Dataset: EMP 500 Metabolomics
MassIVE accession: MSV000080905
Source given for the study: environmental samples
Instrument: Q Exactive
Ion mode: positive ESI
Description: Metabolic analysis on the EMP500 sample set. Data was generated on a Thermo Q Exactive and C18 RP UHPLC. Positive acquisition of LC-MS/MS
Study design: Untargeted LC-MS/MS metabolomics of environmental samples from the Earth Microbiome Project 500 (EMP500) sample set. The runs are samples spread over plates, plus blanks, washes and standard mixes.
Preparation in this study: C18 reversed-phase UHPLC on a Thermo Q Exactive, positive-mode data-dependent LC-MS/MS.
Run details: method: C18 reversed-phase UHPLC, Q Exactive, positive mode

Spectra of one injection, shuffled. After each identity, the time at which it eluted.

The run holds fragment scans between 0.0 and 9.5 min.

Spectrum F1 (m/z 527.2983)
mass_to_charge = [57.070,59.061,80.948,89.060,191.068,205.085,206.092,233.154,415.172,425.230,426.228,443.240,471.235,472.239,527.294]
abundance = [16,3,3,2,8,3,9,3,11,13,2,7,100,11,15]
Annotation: C29H44NaO7+; most likely C29H44O7 as [M+Na]+. No structure assigned. Confidence 0.90. RT = 5.4 min.
Peak formulas, by exact mass: 57.070 C4H9+ | 191.068 C9H12NaO3+ | 415.172 C21H28NaO7+ | 425.230 C24H34NaO5+ | 443.240 C24H36NaO6+ (loss of C5H8O) | 471.235 C25H36NaO7+ (loss of C4H8) | 527.294 C29H44NaO7+ precursor

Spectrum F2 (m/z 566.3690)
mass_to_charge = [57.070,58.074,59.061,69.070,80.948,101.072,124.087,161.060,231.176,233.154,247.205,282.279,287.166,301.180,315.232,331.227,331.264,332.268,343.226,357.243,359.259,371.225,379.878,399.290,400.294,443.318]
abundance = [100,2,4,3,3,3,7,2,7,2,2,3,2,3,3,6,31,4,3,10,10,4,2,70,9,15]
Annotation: C31H52NO8+; most likely C31H48O8 as [M+NH4]+. No structure assigned. This ion alone may not settle the call. Confidence 0.91. RT = 5.4 min.
Peak formulas, by exact mass: 57.070 C4H9+ | 231.176 C16H23O+ | 331.227 C21H31O3+ | 331.264 C22H35O2+ | 357.243 C23H33O3+ | 359.259 C23H35O3+ | 399.290 C26H39O3+ | 443.318 C28H43O4+

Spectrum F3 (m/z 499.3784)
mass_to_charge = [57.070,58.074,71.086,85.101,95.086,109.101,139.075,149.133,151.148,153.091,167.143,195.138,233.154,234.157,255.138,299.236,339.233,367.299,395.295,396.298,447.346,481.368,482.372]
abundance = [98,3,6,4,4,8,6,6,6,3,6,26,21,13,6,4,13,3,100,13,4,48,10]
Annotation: Ion formula C32H51O4+; adduct and structure open. Confidence 0.97. RT = 6.0 min.
Peak formulas, by exact mass: 57.070 C4H9+ | 71.086 C5H11+ | 109.101 C8H13+ | 139.075 C8H11O2+ | 149.133 C11H17+ | 151.148 C11H19+ | 167.143 C11H19O+ | 195.138 C12H19O2+ | 233.154 C15H21O2+ | 255.138 C17H19O2+ | 299.236 C21H31O+ | 339.233 C23H31O2+ | 395.295 C27H39O2+ | 481.368 C32H49O3+ (loss of H2O)

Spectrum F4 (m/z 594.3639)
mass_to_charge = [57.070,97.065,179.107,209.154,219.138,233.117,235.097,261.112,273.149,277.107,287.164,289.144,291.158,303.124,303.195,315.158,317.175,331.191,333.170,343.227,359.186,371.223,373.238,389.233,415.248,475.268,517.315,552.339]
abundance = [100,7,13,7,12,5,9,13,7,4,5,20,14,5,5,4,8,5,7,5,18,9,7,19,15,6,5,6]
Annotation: C32H52NO9+; most likely C32H48O9 as [M+NH4]+. No structure assigned. Confidence 0.97. RT = 5.5 min.
Peak formulas, by exact mass: 57.070 C4H9+ | 97.065 C6H9O+ | 179.107 C11H15O2+ | 209.154 C13H21O2+ | 219.138 C14H19O2+ | 233.117 C14H17O3+ | 235.097 C13H15O4+ | 261.112 C15H17O4+ | 273.149 C17H21O3+ | 277.107 C15H17O5+ | 287.164 C18H23O3+ | 289.144 C17H21O4+ | 291.158 C17H23O4+ | 303.124 C17H19O5+ | 303.195 C19H27O3+ | 315.158 C19H23O4+ | 317.175 C19H25O4+ | 331.191 C20H27O4+ | 333.170 C19H25O5+ | 343.227 C22H31O3+ | 359.186 C21H27O5+ | 371.223 C23H31O4+ | 373.238 C23H33O4+ | 389.233 C23H33O5+ | 415.248 C25H35O5+ | 475.268 C27H39O7+ | 517.315 C30H45O7+ (loss of C2H7NO2)

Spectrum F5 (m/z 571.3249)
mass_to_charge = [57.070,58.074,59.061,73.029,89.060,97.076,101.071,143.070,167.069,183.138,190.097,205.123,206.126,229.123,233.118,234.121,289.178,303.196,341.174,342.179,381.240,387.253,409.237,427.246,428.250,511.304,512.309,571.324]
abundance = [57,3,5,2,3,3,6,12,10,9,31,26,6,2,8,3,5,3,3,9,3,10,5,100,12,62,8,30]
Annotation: C31H48NaO8+; most likely C31H48O8 as [M+Na]+. No structure assigned. Confidence 0.95. RT = 5.5 min.
Peak formulas, by exact mass: 57.070 C4H9+ | 143.070 C7H11O3+ | 167.069 C7H12NaO3+ | 183.138 C11H19O2+ | 205.123 C13H17O2+ | 233.118 C14H17O3+ | 289.178 C16H26NaO3+ | 387.253 C24H35O4+ | 409.237 C24H34NaO4+ | 511.304 C29H44NaO6+ (loss of C2H4O2) | 571.324 C31H48NaO8+ precursor

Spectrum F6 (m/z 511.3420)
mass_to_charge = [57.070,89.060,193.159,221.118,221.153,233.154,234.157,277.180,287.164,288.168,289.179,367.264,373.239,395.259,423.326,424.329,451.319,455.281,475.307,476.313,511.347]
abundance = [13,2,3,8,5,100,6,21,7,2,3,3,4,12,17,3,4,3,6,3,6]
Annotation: C32H47O5+; most likely C32H46O5 as [M+H]+. No structure assigned. Confidence 0.92. RT = 5.4 min.
Peak formulas, by exact mass: 57.070 C4H9+ | 221.118 C13H17O3+ | 221.153 C14H21O2+ | 233.154 C15H21O2+ | 277.180 C17H25O3+ | 287.164 C18H23O3+ | 395.259 C26H35O3+ | 423.326 C29H43O2+ (loss of C3H4O3) | 511.347 C32H47O5+ precursor

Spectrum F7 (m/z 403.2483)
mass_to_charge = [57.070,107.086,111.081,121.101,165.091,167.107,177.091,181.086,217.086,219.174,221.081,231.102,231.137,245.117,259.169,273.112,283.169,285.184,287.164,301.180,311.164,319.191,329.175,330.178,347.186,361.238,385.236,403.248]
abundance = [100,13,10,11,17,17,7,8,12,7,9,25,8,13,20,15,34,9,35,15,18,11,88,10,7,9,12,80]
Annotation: Ion formula C24H35O5+; adduct and structure open. Confidence 1.00. RT = 5.4 min.
Peak formulas, by exact mass: 57.070 C4H9+ | 107.086 C8H11+ | 111.081 C7H11O+ | 121.101 C9H13+ | 165.091 C10H13O2+ | 167.107 C10H15O2+ | 177.091 C11H13O2+ | 181.086 C10H13O3+ | 217.086 C13H13O3+ | 219.174 C15H23O+ | 221.081 C12H13O4+ | 231.102 C14H15O3+ | 245.117 C15H17O3+ | 259.169 C17H23O2+ | 273.112 C16H17O4+ | 283.169 C19H23O2+ | 285.184 C19H25O2+ | 287.164 C18H23O3+ | 301.180 C19H25O3+ | 319.191 C19H27O4+ (loss of C5H8O) | 329.175 C20H25O4+ (loss of C4H10O) | 347.186 C20H27O5+ (loss of C4H8) | 361.238 C22H33O4+ (loss of C2H2O) | 385.236 C24H33O4+ (loss of H2O) | 403.248 C24H35O5+ precursor

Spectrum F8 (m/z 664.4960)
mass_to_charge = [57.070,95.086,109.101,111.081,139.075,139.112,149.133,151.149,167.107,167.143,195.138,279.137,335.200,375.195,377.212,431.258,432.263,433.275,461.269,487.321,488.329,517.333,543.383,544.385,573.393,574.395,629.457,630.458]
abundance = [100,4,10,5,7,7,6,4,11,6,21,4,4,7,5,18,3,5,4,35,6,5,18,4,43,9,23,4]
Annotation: C42H66NO5+; most likely C42H62O5 as [M+NH4]+. No structure assigned. Likely class: Benzene and substituted derivatives. Confidence 0.93. RT = 6.3 min.
Peak formulas, by exact mass: 57.070 C4H9+ | 109.101 C8H13+ | 111.081 C7H11O+ | 139.075 C8H11O2+ | 139.112 C9H15O+ | 149.133 C11H17+ | 151.149 C11H19+ | 167.107 C10H15O2+ | 167.143 C11H19O+ | 195.138 C12H19O2+ | 335.200 C23H27O2+ | 377.212 C25H29O3+ | 433.275 C29H37O3+ | 629.457 C42H61O4+ (loss of H2O + NH3)

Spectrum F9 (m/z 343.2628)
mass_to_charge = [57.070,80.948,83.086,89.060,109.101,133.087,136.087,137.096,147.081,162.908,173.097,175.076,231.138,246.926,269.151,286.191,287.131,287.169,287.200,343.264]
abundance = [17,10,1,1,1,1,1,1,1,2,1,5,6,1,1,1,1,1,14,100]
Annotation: C23H35O2+; most likely C23H34O2 as [M+H]+. No structure assigned. Confidence 0.90. RT = 5.6 min.
Peak formulas, by exact mass: 57.070 C4H9+ | 109.101 C8H13+ | 147.081 C10H11O+ | 173.097 C12H13O+ | 175.076 C11H11O2+ | 231.138 C15H19O2+ | 287.200 C19H27O2+ (loss of C4H8) | 343.264 C23H35O2+ precursor

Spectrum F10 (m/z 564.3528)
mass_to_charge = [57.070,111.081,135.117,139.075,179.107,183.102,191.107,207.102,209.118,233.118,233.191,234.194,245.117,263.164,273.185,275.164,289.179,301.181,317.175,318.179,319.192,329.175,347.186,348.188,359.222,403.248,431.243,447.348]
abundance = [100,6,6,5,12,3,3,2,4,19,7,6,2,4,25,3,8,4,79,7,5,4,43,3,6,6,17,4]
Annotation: C31H50NO8+; most likely C31H46O8 as [M+NH4]+. No structure assigned. Confidence 0.97. RT = 5.5 min.
Peak formulas, by exact mass: 57.070 C4H9+ | 111.081 C7H11O+ | 135.117 C10H15+ | 139.075 C8H11O2+ | 179.107 C11H15O2+ | 233.118 C14H17O3+ | 233.191 C16H25O+ | 263.164 C16H23O3+ | 273.185 C18H25O2+ | 289.179 C18H25O3+ | 301.181 C19H25O3+ | 317.175 C19H25O4+ | 319.192 C19H27O4+ | 329.175 C20H25O4+ | 347.186 C20H27O5+ | 359.222 C22H31O4+ | 403.248 C24H35O5+ | 431.243 C25H35O6+ | 447.348 C28H47O4+

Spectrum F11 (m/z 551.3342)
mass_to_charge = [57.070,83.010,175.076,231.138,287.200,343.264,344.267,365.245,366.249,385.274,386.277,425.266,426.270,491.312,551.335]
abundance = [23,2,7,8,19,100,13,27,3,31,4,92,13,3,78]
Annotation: C32H48NaO6+; most likely C32H48O6 as [M+Na]+. No structure assigned. Confidence 0.96. RT = 5.6 min.
Peak formulas, by exact mass: 57.070 C4H9+ | 175.076 C11H11O2+ | 231.138 C15H19O2+ | 287.200 C19H27O2+ | 343.264 C23H35O2+ | 365.245 C23H34NaO2+ | 385.274 C25H37O3+ | 425.266 C25H38NaO4+ | 551.335 C32H48NaO6+ precursor

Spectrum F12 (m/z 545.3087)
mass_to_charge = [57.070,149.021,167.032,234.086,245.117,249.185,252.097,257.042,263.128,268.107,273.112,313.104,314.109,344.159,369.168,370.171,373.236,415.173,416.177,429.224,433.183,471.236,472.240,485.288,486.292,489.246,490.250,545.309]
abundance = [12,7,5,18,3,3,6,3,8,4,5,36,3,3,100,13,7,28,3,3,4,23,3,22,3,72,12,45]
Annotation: C29H46NaO8+; most likely C29H46O8 as [M+Na]+. No structure assigned. Confidence 0.97. RT = 5.4 min.
Peak formulas, by exact mass: 57.070 C4H9+ | 149.021 C6H6NaO3+ | 167.032 C6H8NaO4+ | 234.086 C11H15NaO4+• | 263.128 C15H19O4+ | 273.112 C16H17O4+ | 313.104 C16H18NaO5+ | 369.168 C20H26NaO5+ | 415.173 C21H28NaO7+ | 433.183 C21H30NaO8+ | 471.236 C25H36NaO7+ (loss of C4H10O) | 485.288 C27H42NaO6+ (loss of C2H4O2) | 489.246 C25H38NaO8+ (loss of C4H8) | 545.309 C29H46NaO8+ precursor

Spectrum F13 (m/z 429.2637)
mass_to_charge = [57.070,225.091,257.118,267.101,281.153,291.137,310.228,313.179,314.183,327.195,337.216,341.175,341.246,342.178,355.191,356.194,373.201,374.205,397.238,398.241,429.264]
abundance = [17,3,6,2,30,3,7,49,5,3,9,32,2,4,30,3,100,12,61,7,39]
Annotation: Ion formula C26H37O5+; adduct and structure open. Confidence 0.95. RT = 5.6 min.
Peak formulas, by exact mass: 57.070 C4H9+ | 257.118 C16H17O3+ | 281.153 C19H21O2+ | 313.179 C20H25O3+ | 337.216 C23H29O2+ (loss of C3H8O3) | 341.175 C21H25O4+ (loss of C5H12O) | 355.191 C22H27O4+ (loss of C4H10O) | 373.201 C22H29O5+ (loss of C4H8) | 397.238 C25H33O4+ (loss of CH4O) | 429.264 C26H37O5+ precursor

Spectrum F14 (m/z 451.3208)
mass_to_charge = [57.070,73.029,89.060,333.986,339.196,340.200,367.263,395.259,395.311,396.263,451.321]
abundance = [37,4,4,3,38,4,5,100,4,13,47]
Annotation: Ion formula C30H43O3+; adduct and structure open. Confidence 0.99. RT = 6.1 min.
Peak formulas, by exact mass: 57.070 C4H9+ | 339.196 C22H27O3+ | 367.263 C25H35O2+ (loss of C5H8O) | 395.259 C26H35O3+ (loss of C4H8) | 451.321 C30H43O3+ precursor

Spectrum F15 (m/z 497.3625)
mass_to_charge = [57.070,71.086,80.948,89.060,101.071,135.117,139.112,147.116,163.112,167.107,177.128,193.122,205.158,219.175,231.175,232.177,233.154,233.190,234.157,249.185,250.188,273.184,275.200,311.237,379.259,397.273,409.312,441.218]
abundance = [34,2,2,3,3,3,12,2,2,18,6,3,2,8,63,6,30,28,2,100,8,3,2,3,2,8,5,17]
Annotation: Ion formula C32H49O4+; adduct and structure open. Confidence 0.94. RT = 5.6 min.
Peak formulas, by exact mass: 57.070 C4H9+ | 139.112 C9H15O+ | 167.107 C10H15O2+ | 177.128 C12H17O+ | 219.175 C15H23O+ | 231.175 C16H23O+ | 233.154 C15H21O2+ | 233.190 C16H25O+ | 249.185 C16H25O2+ | 397.273 C26H37O3+ | 409.312 C28H41O2+ (loss of C4H8O2)

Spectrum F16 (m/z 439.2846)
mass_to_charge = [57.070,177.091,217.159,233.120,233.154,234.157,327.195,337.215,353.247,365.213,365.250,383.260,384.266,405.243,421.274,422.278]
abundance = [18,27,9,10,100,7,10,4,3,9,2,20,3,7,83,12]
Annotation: Ion formula C28H39O4+; adduct and structure open. Confidence 0.95. RT = 5.6 min.
Peak formulas, by exact mass: 57.070 C4H9+ | 177.091 C11H13O2+ | 217.159 C15H21O+ | 233.154 C15H21O2+ | 327.195 C21H27O3+ | 365.213 C24H29O3+ (loss of C4H10O) | 383.260 C25H35O3+ (loss of C3H4O) | 405.243 C27H33O3+ (loss of CH6O) | 421.274 C28H37O3+ (loss of H2O)

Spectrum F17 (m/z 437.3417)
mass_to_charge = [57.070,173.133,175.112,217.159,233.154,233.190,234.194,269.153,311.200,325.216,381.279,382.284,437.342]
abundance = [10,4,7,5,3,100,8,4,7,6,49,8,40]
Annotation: Ion formula C30H45O2+; adduct and structure open. Confidence 0.98. RT = 6.2 min.
Chance of each structure for C30H44O2 [M+H]+: COc1c(C(C)(C)C)cc(C=C2C=C(C(C)(C)C)C(=O)C(C(C)(C)C)=C2)cc1C(C)(C)C (17%) | CC(C)(C)c1cc(C=Cc2cc(C(C)(C)C)c(O)c(C(C)(C)C)c2)cc(C(C)(C)C)c1O (10%) | something else (73%)
Peak formulas, by exact mass: 57.070 C4H9+ | 175.112 C12H15O+ | 217.159 C15H21O+ | 233.190 C16H25O+ | 311.200 C21H27O2+ | 325.216 C22H29O2+ | 381.279 C26H37O2+ (loss of C4H8) | 437.342 C30H45O2+ precursor

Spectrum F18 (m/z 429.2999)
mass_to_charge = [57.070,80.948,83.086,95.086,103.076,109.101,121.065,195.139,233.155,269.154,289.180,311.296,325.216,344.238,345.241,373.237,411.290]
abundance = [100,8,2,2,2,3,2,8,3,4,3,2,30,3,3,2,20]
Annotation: Ion formula C27H41O4+; adduct and structure open. Confidence 0.95. RT = 5.4 min.
Peak formulas, by exact mass: 57.070 C4H9+ | 195.139 C12H19O2+ | 325.216 C22H29O2+ | 411.290 C27H39O3+ (loss of H2O)
